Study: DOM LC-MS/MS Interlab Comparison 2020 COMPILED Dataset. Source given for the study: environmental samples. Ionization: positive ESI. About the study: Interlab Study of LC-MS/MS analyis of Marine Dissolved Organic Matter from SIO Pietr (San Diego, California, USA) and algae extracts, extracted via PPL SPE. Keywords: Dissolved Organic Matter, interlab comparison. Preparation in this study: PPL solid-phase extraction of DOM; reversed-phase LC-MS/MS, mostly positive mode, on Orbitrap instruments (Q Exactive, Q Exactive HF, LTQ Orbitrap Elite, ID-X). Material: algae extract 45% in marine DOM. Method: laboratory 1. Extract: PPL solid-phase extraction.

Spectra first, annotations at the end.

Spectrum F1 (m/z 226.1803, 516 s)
STRONG [50-100%] at m/z 226.1804 [C13H24NO2+ precursor], 91.0544 [C7H7+], 180.1747 [C12H22N+ loss of CH2O2].
MEDIUM [15-50%] at m/z 166.1319, 163.1481 [C12H19+ loss of CH5NO2], 161.9700, 81.0701 [C6H9+], 194.1253, 208.1706 [C13H22NO+ loss of H2O], 134.1045, 95.0856 [C7H11+], 107.0855 [C8H11+], 148.1202, 83.0858 [C6H11+].
WEAK [0-15%] at m/z 97.1014 [C7H13+], 176.1151, 93.0700 [C7H9+], 121.1013, 117.9799, 198.1850 [C12H24NO+ loss of CO], 152.1159, 208.1420.
Spectrum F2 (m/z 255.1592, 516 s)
STRONG [50-100%] at m/z 195.1382 [C12H19O2+ loss of C2H4O2].
MEDIUM [15-50%] at m/z 149.1326 [C11H17+], 177.1275 [C12H17O+ loss of C2H6O3], 107.0857 [C8H11+], 241.1439 [C13H21O4+ loss of CH2], 95.0856 [C7H11+], 121.1012, 181.1589 [C12H21O+ loss of C2H2O3], 223.1329 [C13H19O3+ loss of CH4O], 109.1013 [C8H13+], 111.0441 [C6H7O2+], 237.1487 [C14H21O3+ loss of H2O], 205.1224 [C13H17O2+ loss of CH6O2], 93.0700 [C7H9+], 237.1854, 81.0701 [C6H9+], 135.1167 [C10H15+], 159.1169 [C12H15+ loss of C2H8O4], 255.1600 [C14H23O4+ precursor], 209.1539 [C13H21O2+ loss of CH2O2].
WEAK [0-15%] at m/z 214.2524, 219.1381 [C14H19O2+ loss of 2 H2O].
Spectrum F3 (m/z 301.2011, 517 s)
STRONG [50-100%] at m/z 269.1751 [C15H25O4+ loss of CH4O], 251.1645 [C15H23O3+ loss of CH6O2].
MEDIUM [15-50%] at m/z 181.1588 [C12H21O+], 187.1483 [C14H19+], 121.1013, 95.0856 [C7H11+], 223.1693 [C14H23O2+ loss of C2H6O3], 205.1590 [C14H21O+ loss of C2H8O4], 81.0702 [C6H9+], 97.0649 [C6H9O+], 109.1012 [C8H13+], 233.1542 [C15H21O2+ loss of CH8O3].
WEAK [0-15%] at m/z 237.1849 [C15H25O2+ loss of CH2O2 + H2O], 131.0856 [C10H11+], 215.1429 [C15H19O+ loss of CH10O4], 113.0596 [C6H9O2+], 125.0597 [C7H9O2+], 107.0856 [C8H11+], 241.1803 [C14H25O3+ loss of C2H4O2], 163.1486 [C12H19+], 119.0857 [C9H11+], 149.0961 [C10H13O+].
Spectrum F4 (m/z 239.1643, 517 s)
STRONG [50-100%] at m/z 239.1643 [C14H23O3+ precursor], 207.1382 [C13H19O2+ loss of CH4O], 161.1327 [C12H17+ loss of C2H6O3], 179.1431 [C12H19O+ loss of C2H4O2].
MEDIUM [15-50%] at m/z 81.0701 [C6H9+], 123.0806 [C8H11O+], 221.1538 [C14H21O2+ loss of H2O], 109.1014 [C8H13+], 95.0857 [C7H11+], 119.0856 [C9H11+], 175.1480 [C13H19+ loss of CH2O2 + H2O], 121.1012, 147.1167 [C11H15+ loss of C3H8O3], 189.1274 [C13H17O+ loss of CH6O2], 133.1013 [C10H13+], 105.0699 [C8H9+], 165.1272 [C11H17O+ loss of C3H6O2], 137.0962 [C9H13O+], 109.0649 [C7H9O+], 107.0857 [C8H11+], 111.0805 [C7H11O+], 97.0650 [C6H9O+].
Spectrum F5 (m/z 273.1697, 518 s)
STRONG [50-100%] at m/z 227.1279 [C12H19O4+ loss of C2H6O], 191.1068 [C12H15O2+ loss of C2H10O3], 181.1225 [C11H17O2+ loss of C3H8O3], 163.1119 [C11H15O+].
MEDIUM [15-50%] at m/z 111.0442 [C6H7O2+], 209.1174 [C12H17O3+ loss of C2H8O2], 153.1275 [C10H17O+], 135.1169 [C10H15+].
WEAK [0-15%] at m/z 109.1013 [C8H13+], 173.0962 [C12H13O+], 241.1437 [C13H21O4+ loss of CH4O], 145.1014 [C11H13+], 111.0805 [C7H11O+], 121.1012, 83.0494 [C5H7O+], 147.1169 [C11H15+], 93.0700 [C7H9+], 107.0856 [C8H11+], 131.0856 [C10H11+], 149.0962 [C10H13O+], 115.0391 [C5H7O3+], 119.0856 [C9H11+].
Spectrum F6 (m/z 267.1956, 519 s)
STRONG [50-100%] at m/z 249.1851 [C16H25O2+ loss of H2O], 267.1956 [C16H27O3+ precursor].
MEDIUM [15-50%] at m/z 123.0805 [C8H11O+], 81.0702 [C6H9+], 111.0441, 95.0856 [C7H11+], 235.1328, 107.0856 [C8H11+], 109.0650 [C7H9O+].
WEAK [0-15%] at m/z 109.1013 [C8H13+], 93.0700 [C7H9+], 121.1012, 207.1380 [C13H19O2+ loss of C3H8O], 147.1169 [C11H15+], 119.0856 [C9H11+], 133.1011 [C10H13+], 79.0546 [C6H7+], 249.1494, 161.1329 [C12H17+], 203.1797, 135.1170 [C10H15+], 221.1906 [C15H25O+ loss of CH2O2].
Spectrum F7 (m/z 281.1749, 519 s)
STRONG [50-100%] at m/z 137.0598 [C8H9O2+], 249.1488 [C15H21O3+ loss of CH4O], 179.1430 [C12H19O+].
MEDIUM [15-50%] at m/z 117.0547 [C5H9O3+], 263.1638 [C16H23O3+ loss of H2O], 281.1749 [C16H25O4+ precursor], 267.1596 [C15H23O4+ loss of CH2], 139.0391 [C7H7O3+], 107.0856 [C8H11+], 235.1696 [C15H23O2+ loss of CH2O2], 203.1433 [C14H19O+ loss of C2H6O3], 121.1012, 225.1121 [C12H17O4+ loss of C4H8], 133.1012 [C10H13+], 109.1014 [C8H13+], 95.0857 [C7H11+], 221.1541 [C14H21O2+ loss of C2H4O2], 81.0701 [C6H9+], 138.0915, 231.1376 [C15H19O2+ loss of CH6O2], 119.0856 [C9H11+], 161.1327 [C12H17+].
Spectrum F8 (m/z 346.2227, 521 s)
STRONG [50-100%] at m/z 247.1331 [C15H19O3+ loss of C2H13NO3], 279.1595 [C16H23O4+ loss of CH9NO2].
MEDIUM [15-50%] at m/z 91.0543 [C7H7+], 237.1487 [C14H21O3+].
WEAK [0-15%] at m/z 205.1226, 265.2165, 293.2112, 265.1433 [C15H21O4+ loss of C2H11NO2], 311.2222, 311.1855 [C17H27O5+ loss of H2O + NH3], 95.0856 [C7H11+], 163.1120 [C11H15O+], 219.1382 [C14H19O2+], 81.0701 [C6H9+], 109.1013 [C8H13+], 95.0492 [C6H7O+], 247.2043, 297.1710 [C16H25O5+ loss of CH7NO], 275.2010, 223.1328, 109.0649, 159.1172.
Spectrum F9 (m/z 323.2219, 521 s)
STRONG [50-100%] at m/z 273.1850 [C18H25O2+ loss of CH6O2].
MEDIUM [15-50%] at m/z 119.0856 [C9H11+], 161.0962 [C11H13O+], 291.1953 [C18H27O3+ loss of CH4O], 133.1013 [C10H13+].
WEAK [0-15%] at m/z 245.1899 [C17H25O+ loss of C2H6O3], 305.2108 [C19H29O3+ loss of H2O], 95.0857 [C7H11+], 173.1328 [C13H17+], 305.1743, 81.0700 [C6H9+], 219.1380 [C14H19O2+], 107.0856 [C8H11+], 255.1743 [C18H23O+ loss of CH8O3], 123.0806 [C8H11O+], 145.1012 [C11H13+], 109.1011 [C8H13+], 323.2204 [C19H31O4+ precursor], 121.1012, 93.0700 [C7H9+], 105.0698 [C8H9+], 183.1170.
Spectrum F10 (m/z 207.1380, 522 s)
STRONG [50-100%] at m/z 161.1327 [C12H17+ loss of CH2O2], 207.1382 [C13H19O2+ precursor].
MEDIUM [15-50%] at m/z 119.0856 [C9H11+ loss of C4H8O2], 189.1276 [C13H17O+ loss of H2O], 123.0806 [C8H11O+ loss of C5H8O], 133.1013 [C10H13+ loss of C3H6O2], 105.0700 [C8H9+].
WEAK [0-15%] at m/z 81.0701 [C6H9+], 147.1170 [C11H15+ loss of C2H4O2], 95.0856 [C7H11+], 91.0543 [C7H7+], 93.0700 [C7H9+], 145.1013 [C11H13+ loss of C2H6O2], 171.1169 [C13H15+ loss of 2 H2O], 179.1435 [C12H19O+ loss of CO], 109.0650 [C7H9O+ loss of C6H10O], 79.0545 [C6H7+], 97.0650 [C6H9O+], 107.0856 [C8H11+], 121.1011, 137.0965 [C9H13O+ loss of C4H6O], 149.0961.
Spectrum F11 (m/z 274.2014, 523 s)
STRONG [50-100%] at m/z 207.1382 [C13H19O2+ loss of CH9NO2], 243.1594 [C13H23O4+ loss of CH5N].
MEDIUM [15-50%] at m/z 161.1326 [C12H17+], 225.1487 [C13H21O3+ loss of CH7NO], 257.1750 [C14H25O4+ loss of NH3], 179.1432 [C12H19O+ loss of C2H9NO3].
WEAK [0-15%] at m/z 189.1275 [C13H17O+ loss of CH11NO3], 239.1645 [C14H23O3+ loss of H2O + NH3], 119.0857 [C9H11+], 133.1013, 197.1539, 211.1693, 123.0805, 171.1169, 147.1169, 105.0700, 121.1013, 95.0856, 137.1327, 145.1013, 81.0701, 113.0597.
Spectrum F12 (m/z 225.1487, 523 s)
STRONG [50-100%] at m/z 207.1381 [C13H19O2+ loss of H2O].
MEDIUM [15-50%] at m/z 161.1326 [C12H17+ loss of CH2O2 + H2O], 123.0805 [C8H11O+], 119.0856 [C9H11+], 225.1482 [C13H21O3+ precursor].
WEAK [0-15%] at m/z 133.1013 [C10H13+ loss of C3H8O3], 147.1169 [C11H15+ loss of C2H6O3], 179.1433 [C12H19O+ loss of CH2O2], 151.1119 [C10H15O+ loss of C3H6O2], 189.1275 [C13H17O+ loss of 2 H2O], 95.0856 [C7H11+], 105.0700 [C8H9+], 81.0702 [C6H9+], 97.0649 [C6H9O+], 193.1225, 109.0650 [C7H9O+], 165.1277, 93.0701 [C7H9+], 109.1013 [C8H13+], 171.1169 [C13H15+ loss of 3 H2O], 121.1013, 107.0856 [C8H11+].
Spectrum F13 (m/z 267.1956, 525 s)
STRONG [50-100%] at m/z 249.1855 [C16H25O2+ loss of H2O], 267.1958 [C16H27O3+ precursor].
MEDIUM [15-50%] at m/z 137.0962 [C9H13O+], 95.0857 [C7H11+], 109.1014 [C8H13+], 203.1800 [C15H23+ loss of CH2O2 + H2O], 147.1169 [C11H15+], 221.1906 [C15H25O+ loss of CH2O2], 107.0857 [C8H11+], 133.1015 [C10H13+], 123.0805 [C8H11O+], 81.0702 [C6H9+], 137.0599 [C8H9O2+], 121.1015, 97.1015 [C7H13+], 161.1326 [C12H17+], 119.0858 [C9H11+], 249.1482, 207.1379 [C13H19O2+ loss of C3H8O], 189.1278, 235.1335, 165.1277 [C11H17O+].
Spectrum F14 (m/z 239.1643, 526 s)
STRONG [50-100%] at m/z 161.1327 [C12H17+ loss of C2H6O3], 207.1382 [C13H19O2+ loss of CH4O].
MEDIUM [15-50%] at m/z 189.1275 [C13H17O+ loss of CH6O2], 119.0856 [C9H11+], 239.1642 [C14H23O3+ precursor].
WEAK [0-15%] at m/z 145.1014 [C11H13+ loss of C3H10O3], 133.1013 [C10H13+], 179.1433 [C12H19O+ loss of C2H4O2], 211.1693, 105.0700 [C8H9+], 81.0702 [C6H9+], 95.0856 [C7H11+], 165.0912 [C10H13O2+ loss of C4H10O], 147.1171 [C11H15+ loss of C3H8O3], 137.0961 [C9H13O+], 171.1172, 121.1013, 123.0806 [C8H11O+], 221.1539 [C14H21O2+ loss of H2O], 91.0543 [C7H7+], 93.0701 [C7H9+], 175.1483 [C13H19+ loss of CH2O2 + H2O].
Spectrum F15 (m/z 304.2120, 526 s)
STRONG [50-100%] at m/z 209.1538 [C13H21O2+ loss of C2H9NO3], 177.1275 [C12H17O+], 91.0543 [C7H7+], 255.1593 [C14H23O4+ loss of CH7NO], 159.1170 [C12H15+].
MEDIUM [15-50%] at m/z 212.2374, 223.1330 [C13H19O3+ loss of C2H11NO2], 85.0650 [C5H9O+], 237.1489 [C14H21O3+ loss of CH9NO2], 139.0754 [C8H11O2+], 135.1169 [C10H15+], 111.0441 [C6H7O2+].
WEAK [0-15%] at m/z 81.0701 [C6H9+], 149.1326 [C11H17+], 205.1225 [C13H17O2+ loss of C2H13NO3], 179.1432 [C12H19O+], 95.0857 [C7H11+], 113.0597 [C6H9O2+], 195.1382 [C12H19O2+], 161.1327 [C12H17+], 287.1878, 133.1013 [C10H13+].
Spectrum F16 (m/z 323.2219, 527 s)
STRONG [50-100%] at m/z 273.1852 [C18H25O2+ loss of CH6O2], 291.1963 [C18H27O3+ loss of CH4O].
MEDIUM [15-50%] at m/z 119.0856 [C9H11+], 245.1904 [C17H25O+ loss of C2H6O3], 305.2119 [C19H29O3+ loss of H2O], 133.1012 [C10H13+], 161.0963 [C11H13O+], 109.1014 [C8H13+], 123.0806 [C8H11O+], 95.0857 [C7H11+], 121.1014, 107.0856 [C8H11+], 137.0960 [C9H13O+], 81.0702 [C6H9+], 145.1013 [C11H13+].
WEAK [0-15%] at m/z 93.0701 [C7H9+], 105.0700 [C8H9+], 149.0962 [C10H13O+], 135.0803 [C9H11O+], 263.2004 [C17H27O2+ loss of C2H4O2], 175.1120 [C12H15O+], 109.0649 [C7H9O+].
Spectrum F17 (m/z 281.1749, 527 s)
STRONG [50-100%] at m/z 179.1432 [C12H19O+], 117.0548 [C5H9O3+].
MEDIUM [15-50%] at m/z 281.1754 [C16H25O4+ precursor].
WEAK [0-15%] at m/z 207.1380 [C13H19O2+ loss of C3H6O2], 161.1327 [C12H17+], 121.1014, 109.0649 [C7H9O+], 263.1656, 123.0805 [C8H11O+], 95.0856 [C7H11+], 235.1700 [C15H23O2+ loss of CH2O2], 165.1285 [C11H17O+], 98.9841, 137.0598 [C8H9O2+], 109.1015 [C8H13+], 119.0856, 107.0856, 263.1995, 249.1494, 203.1432, 81.0703, 231.1381.
Spectrum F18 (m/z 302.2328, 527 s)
STRONG [50-100%] at m/z 189.1639 [C14H21+].
MEDIUM [15-50%] at m/z 267.1957 [C16H27O3+ loss of H2O + NH3], 95.0856 [C7H11+], 111.0806 [C7H11O+], 109.1013 [C8H13+], 207.1747 [C14H23O+ loss of C2H9NO3], 239.2008 [C15H27O2+ loss of CH5NO2], 235.1695 [C15H23O2+ loss of CH9NO2], 270.1784.
WEAK [0-15%] at m/z 107.0856 [C8H11+], 175.0968 [C8H15O4+], 253.1801 [C15H25O3+ loss of CH7NO], 249.1851 [C16H25O2+ loss of 2 H2O + NH3], 81.0701 [C6H9+], 285.2062 [C16H29O4+ loss of NH3], 125.0963 [C8H13O+], 149.1326 [C11H17+], 133.1013 [C10H13+], 83.0857 [C6H11+], 189.1127 [C9H17O4+], 121.1013, 135.1170 [C10H15+].
Spectrum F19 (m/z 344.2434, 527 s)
STRONG [50-100%] at m/z 277.1803 [C17H25O3+ loss of CH9NO2], 98.9843.
MEDIUM [15-50%] at m/z 309.2059 [C18H29O4+ loss of H2O + NH3], 95.0856 [C7H11+], 235.1692 [C15H23O2+], 291.1956 [C18H27O3+ loss of 2 H2O + NH3], 109.1014 [C8H13+], 249.1856 [C16H25O2+ loss of C2H9NO3], 327.2186, 81.0701 [C6H9+], 123.1169 [C9H15+], 295.1903 [C17H27O4+ loss of CH7NO], 263.2000 [C17H27O2+ loss of CH7NO3], 139.0757 [C8H11O2+], 137.0963 [C9H13O+], 174.9926.
WEAK [0-15%] at m/z 121.1011, 123.0807 [C8H11O+], 159.1171 [C12H15+], 95.0493 [C6H7O+], 259.1691 [C17H23O2+ loss of CH11NO3], 141.0916 [C8H13O2+].
Spectrum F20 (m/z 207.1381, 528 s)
STRONG [50-100%] at m/z 207.1381 [C13H19O2+ precursor], 161.1328 [C12H17+ loss of CH2O2], 123.1169 [C9H15+ loss of C4H4O2].
MEDIUM [15-50%] at m/z 109.1013 [C8H13+ loss of C5H6O2], 119.0856 [C9H11+ loss of C4H8O2], 171.1170 [C13H15+ loss of 2 H2O], 179.1431 [C12H19O+ loss of CO], 189.1275 [C13H17O+ loss of H2O], 133.1013 [C10H13+ loss of C3H6O2], 81.0702 [C6H9+], 105.0701 [C8H9+], 151.0755 [C9H11O2+ loss of C4H8], 123.0806 [C8H11O+ loss of C5H8O], 147.1171 [C11H15+ loss of C2H4O2], 95.0856 [C7H11+], 121.1015.
WEAK [0-15%] at m/z 165.1275 [C11H17O+ loss of C2H2O], 107.0856 [C8H11+], 93.0700 [C7H9+], 109.0649 [C7H9O+ loss of C6H10O], 91.0543 [C7H7+], 145.1013 [C11H13+ loss of C2H6O2].
Spectrum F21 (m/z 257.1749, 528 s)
STRONG [50-100%] at m/z 207.1382 [C13H19O2+ loss of CH6O2].
MEDIUM [15-50%] at m/z 161.1327 [C12H17+ loss of C2H8O4], 243.1594 [C13H23O4+ loss of CH2], 179.1432 [C12H19O+ loss of C2H6O3], 189.1276 [C13H17O+ loss of CH8O3], 171.1170 [C13H15+ loss of CH10O4].
WEAK [0-15%] at m/z 225.1489 [C13H21O3+ loss of CH4O], 119.0856 [C9H11+], 123.0806 [C8H11O+], 95.0857 [C7H11+], 81.0701 [C6H9+], 105.0700 [C8H9+], 121.1014, 147.1170 [C11H15+], 133.1013 [C10H13+], 239.1642 [C14H23O3+ loss of H2O], 107.0857 [C8H11+], 109.0650 [C7H9O+], 137.1327 [C10H17+], 93.0700 [C7H9+], 197.1539, 135.1167.
Spectrum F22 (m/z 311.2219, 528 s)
STRONG [50-100%] at m/z 149.1328 [C11H17+], 275.2007 [C18H27O2+ loss of 2 H2O], 109.1013 [C8H13+], 209.1172 [C12H17O3+], 95.0856 [C7H11+], 123.1169 [C9H15+], 125.0961 [C8H13O+], 107.0856 [C8H11+], 237.1122.
MEDIUM [15-50%] at m/z 81.0702 [C6H9+], 121.1013, 119.0857 [C9H11+], 293.2109 [C18H29O3+ loss of H2O], 133.1013 [C10H13+], 93.0699 [C7H9+], 83.0858 [C6H11+], 147.1170 [C11H15+], 257.1899 [C18H25O+ loss of 3 H2O], 123.0806 [C8H11O+], 97.0649 [C6H9O+], 135.1168 [C10H15+], 109.0650 [C7H9O+].
Spectrum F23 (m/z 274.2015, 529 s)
STRONG [50-100%] at m/z 207.1381 [C13H19O2+ loss of CH9NO2], 239.1643 [C14H23O3+ loss of H2O + NH3].
MEDIUM [15-50%] at m/z 179.1431 [C12H19O+ loss of C2H9NO3], 161.1326 [C12H17+], 189.1275 [C13H17O+ loss of CH11NO3], 257.1749 [C14H25O4+ loss of NH3].
WEAK [0-15%] at m/z 225.1486 [C13H21O3+ loss of CH7NO], 243.1593 [C13H23O4+ loss of CH5N], 211.1693 [C13H23O2+ loss of CH5NO2], 147.1169 [C11H15+], 119.0856 [C9H11+], 95.0856, 171.1169, 133.1013, 151.0755, 105.0699, 221.1537, 137.1325, 123.0806, 197.1536, 81.0701, 145.1011.
Spectrum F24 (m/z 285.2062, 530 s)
STRONG [50-100%] at m/z 267.1959 [C16H27O3+ loss of H2O].
MEDIUM [15-50%] at m/z 249.1853 [C16H25O2+ loss of 2 H2O], 151.1120 [C10H15O+], 285.2058 [C16H29O4+ precursor], 95.0857 [C7H11+].
WEAK [0-15%] at m/z 109.1014 [C8H13+], 221.1903 [C15H25O+ loss of CH2O2 + H2O], 99.0806 [C6H11O+], 137.0963 [C9H13O+], 203.1796 [C15H23+ loss of CH6O4], 133.1013 [C10H13+], 107.0856 [C8H11+], 189.1640 [C14H21+ loss of C2H8O4], 119.0858 [C9H11+], 147.1171 [C11H15+], 81.0701 [C6H9+], 93.0700 [C7H9+], 121.1014, 83.0858 [C6H11+], 111.0806 [C7H11O+], 239.2010 [C15H27O2+ loss of CH2O2], 155.1069 [C9H15O2+].
Spectrum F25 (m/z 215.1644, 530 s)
STRONG [50-100%] at m/z 201.1486 [C11H21O3+ loss of CH2], 137.1325 [C10H17+ loss of C2H6O3], 81.0701 [C6H9+], 95.0856 [C7H11+], 147.1169 [C11H15+ loss of CH8O3].
MEDIUM [15-50%] at m/z 83.0857 [C6H11+], 107.0856 [C8H11+], 183.1380 [C11H19O2+ loss of CH4O], 105.0700 [C8H9+], 97.1012 [C7H13+].
WEAK [0-15%] at m/z 121.1012, 165.1275 [C11H17O+ loss of CH6O2], 79.0545 [C6H7+], 155.1431 [C10H19O+ loss of C2H4O2], 91.0543 [C7H7+], 119.0856 [C9H11+ loss of C3H12O3], 85.0650 [C5H9O+], 123.1169, 99.0805, 102.0009, 111.1169, 93.0700.

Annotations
F1 (226.1803): Composition C13H24NO2+; not identified further.
F2 (255.1592): Composition C14H23O4+; not identified further.
F3 (301.2011): C16H29O5+; most likely C16H28O5 as [M+H]+. No structure assigned.
F4 (239.1643): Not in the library, but it fragments like Methyl jasmonate (CCC=CCC1C(=O)CCC1CC(=O)OC) offset by +14.0157 = +CH2. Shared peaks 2, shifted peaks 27. Likely C14H22O3, observed as [M+H]+. Treat the relationship as a lead only.
F5 (273.1697): C14H25O5+; most likely C14H24O5 as [M+H]+. No structure assigned.
F6 (267.1956): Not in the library, but it fragments like 8-[3-oxo-2-[(E)-pent-2-enyl]cyclopenten-1-yl]octanoic acid (CCC=CCC1=C(CCCCCCCC(=O)O)CCC1=O) offset by -26.0157 = -C2H2. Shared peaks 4, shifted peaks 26. Formula C16H26O3, [M+H]+. The formula is firmer than the structure.
F7 (281.1749): Composition C16H25O4+; not identified further.
F8 (346.2227): C17H32NO6+; most likely C17H28O6 as [M+NH4]+. No structure assigned.
F9 (323.2219): Composition C19H31O4+; not identified further.
F10 (207.1380): Composition C13H19O2+; not identified further. May be an in-source fragment of F11.
F11 (274.2014): Composition C14H28NO4+; not identified further.
F12 (225.1487): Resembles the [M+H-2H2O]+ spectrum of FA 18:2;O3 (m/z 293.2111); the precursor differs by -C5H8. (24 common, 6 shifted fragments) That gives C13H21O3+. The scaffold is a hypothesis. Co-elutes with F11, which gives this ion as a fragment: possibly formed in the source.
F13 (267.1956): Level 3: related to the [M+H]+ ion of b-Caryophyllene oxide, C=C1CCC2OC2(C)CCC2C1CC2(C)C, with +CH2O2 (+46.0055 Da). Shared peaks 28, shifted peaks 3. Likely C16H26O3, observed as [M+H]+. Treat the relationship as a lead only. Possibly an in-source product of F18.
F14 (239.1643): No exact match. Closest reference: Methyl jasmonate, CCC=CCC1C(=O)CCC1CC(=O)OC ([M+H]+ 225.1485), shifted by +14.0157 (+CH2). 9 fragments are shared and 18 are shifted. Likely C14H22O3, observed as [M+H]+. The link is tentative.
F15 (304.2120): Composition C15H30NO5+; not identified further.
F16 (323.2219): Composition C19H31O4+; not identified further.
F17 (281.1749): Composition C16H25O4+; not identified further.
F18 (302.2328): Composition C16H32NO4+; not identified further.
F19 (344.2434): C18H34NO5+; most likely C18H30O5 as [M+NH4]+. No structure assigned.
F20 (207.1381): Composition C13H19O2+; not identified further.
F21 (257.1749): Composition C14H25O4+; not identified further.
F22 (311.2219): Composition C18H31O4+; not identified further.
F23 (274.2015): Composition C14H28NO4+; not identified further.
F24 (285.2062): Composition C16H29O4+; not identified further.
F25 (215.1644): C12H23O3+; most likely C12H22O3 as [M+H]+. No structure assigned.
